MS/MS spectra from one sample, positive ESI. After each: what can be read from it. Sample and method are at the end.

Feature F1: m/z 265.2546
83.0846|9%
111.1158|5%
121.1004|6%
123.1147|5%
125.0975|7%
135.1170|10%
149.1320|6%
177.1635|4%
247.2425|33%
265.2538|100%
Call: Composition C18H33O+; not identified further. (p = 1.00). Observed at 624 s.
Peak assignments: 265.2538 C18H33O+ precursor; 247.2425 C18H31+; 177.1635 C13H21+; 149.1320 C11H17+; 135.1170 C10H15+; 125.0975 C8H13O+; 121.1004 C9H13+; 111.1158 C8H15+; 83.0846 C6H11+

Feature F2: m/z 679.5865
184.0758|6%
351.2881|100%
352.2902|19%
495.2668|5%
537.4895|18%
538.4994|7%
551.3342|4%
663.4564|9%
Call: Composition C40H80NaO6+; not identified further. (p = 0.93). Observed at 624 s.

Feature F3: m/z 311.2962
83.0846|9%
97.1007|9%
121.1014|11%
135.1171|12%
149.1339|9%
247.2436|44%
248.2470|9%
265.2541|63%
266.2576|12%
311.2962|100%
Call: [M+H]+ of FA 18:1 ethyl ester, C20H38O2; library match, given at the level the spectrum supports. Class: fatty acid ester. Observed at 620 s.
Peak assignments: 311.2962 C20H39O2+ precursor; 265.2541 C18H33O+; 247.2436 C18H31+; 149.1339 C11H17+; 135.1171 C10H15+; 121.1014 C9H13+; 97.1007 C7H13+; 83.0846 C6H11+

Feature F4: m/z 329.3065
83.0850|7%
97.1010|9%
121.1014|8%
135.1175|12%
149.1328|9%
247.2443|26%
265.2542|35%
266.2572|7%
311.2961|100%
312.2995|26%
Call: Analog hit: Methyl 12-hydroxyoctadecanoate | CCCCCCC(O)CCCCCCCCCCC(=O)OC | [M+H]+ | delta +14.0157 | +CH2. Formula C20H40O3, [M+H]+. Likely change: one more CH2 (methylated form or homolog). Treat the relationship as a lead only. Observed at 621 s.
Peak assignments: 311.2961 C20H39O2+; 265.2542 C18H33O+; 247.2443 C18H31+; 149.1328 C11H17+; 135.1175 C10H15+; 121.1014 C9H13+; 97.1010 C7H13+; 83.0850 C6H11+

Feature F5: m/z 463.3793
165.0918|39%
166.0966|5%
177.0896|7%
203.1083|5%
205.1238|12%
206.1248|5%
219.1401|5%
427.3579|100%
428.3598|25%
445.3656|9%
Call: Composition C29H51O4+; not identified further. Class: Prenol lipids. (p = 1.00). Observed at 603 s.
Peak assignments: 445.3656 C29H49O3+; 427.3579 C29H47O2+; 219.1401 C14H19O2+; 205.1238 C13H17O2+; 203.1083 C13H15O2+; 177.0896 C11H13O2+; 165.0918 C10H13O2+

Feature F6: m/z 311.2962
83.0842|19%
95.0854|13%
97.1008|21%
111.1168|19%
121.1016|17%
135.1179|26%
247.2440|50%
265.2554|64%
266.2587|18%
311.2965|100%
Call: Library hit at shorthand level: FA 18:1 ethyl ester | C20H38O2 | [M+H]+. Double-bond position and branching are not determined. Class: fatty acid ester. May be an in-source fragment of F4. Observed at 618 s.
Peak assignments: 311.2965 C20H39O2+ precursor; 265.2554 C18H33O+; 247.2440 C18H31+; 135.1179 C10H15+; 121.1016 C9H13+; 111.1168 C8H15+; 97.1008 C7H13+; 95.0854 C7H11+; 83.0842 C6H11+

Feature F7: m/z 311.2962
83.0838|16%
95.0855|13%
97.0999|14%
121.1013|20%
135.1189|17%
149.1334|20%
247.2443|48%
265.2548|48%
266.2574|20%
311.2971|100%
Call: Ion C20H39O2+, likely [M+H]+ of C20H38O2; structure open. Class: Fatty Acyls. (p = 0.97). Observed at 617 s.
Peak assignments: 311.2971 C20H39O2+ precursor; 265.2548 C18H33O+; 247.2443 C18H31+; 149.1334 C11H17+; 121.1013 C9H13+; 97.0999 C7H13+; 95.0855 C7H11+

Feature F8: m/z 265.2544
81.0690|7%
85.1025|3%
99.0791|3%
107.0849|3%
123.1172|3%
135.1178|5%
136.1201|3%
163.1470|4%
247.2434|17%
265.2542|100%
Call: Composition C18H33O+; not identified further. (p = 0.98). Observed at 622 s.
Peak assignments: 265.2542 C18H33O+ precursor; 247.2434 C18H31+; 163.1470 C12H19+; 135.1178 C10H15+; 123.1172 C9H15+; 107.0849 C8H11+; 99.0791 C6H11O+; 85.1025 C6H13+; 81.0690 C6H9+
Possible structures for C18H32O [M+H]+ (probability): CC(C)CCCC(C)C1CCC2C(=O)CCCC21C: 0.06; CC(=O)C1CC2C(CC1C)C(C)(C)C(C)CC2(C)C: 0.04; something else: 0.90

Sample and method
Source: Mus musculus
MS platform: maXis
Preparation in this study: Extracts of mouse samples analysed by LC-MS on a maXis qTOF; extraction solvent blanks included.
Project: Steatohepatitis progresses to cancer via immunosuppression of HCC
